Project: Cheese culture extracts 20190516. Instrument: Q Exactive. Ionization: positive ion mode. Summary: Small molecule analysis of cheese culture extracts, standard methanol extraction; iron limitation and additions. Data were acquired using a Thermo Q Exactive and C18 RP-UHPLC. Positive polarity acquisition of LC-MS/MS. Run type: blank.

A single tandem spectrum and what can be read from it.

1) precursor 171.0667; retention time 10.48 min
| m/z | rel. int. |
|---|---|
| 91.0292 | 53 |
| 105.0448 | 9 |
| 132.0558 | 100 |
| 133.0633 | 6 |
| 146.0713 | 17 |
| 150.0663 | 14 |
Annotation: The ion is C9H7N4+. Another ion of the same compound would help confirm this.
Fragment ions: m/z 91.0292 C5H3N2+ (loss of C4H4N2); m/z 105.0448 C6H5N2+ (loss of C3H2N2); m/z 132.0558 C7H6N3+ (loss of C2HN)
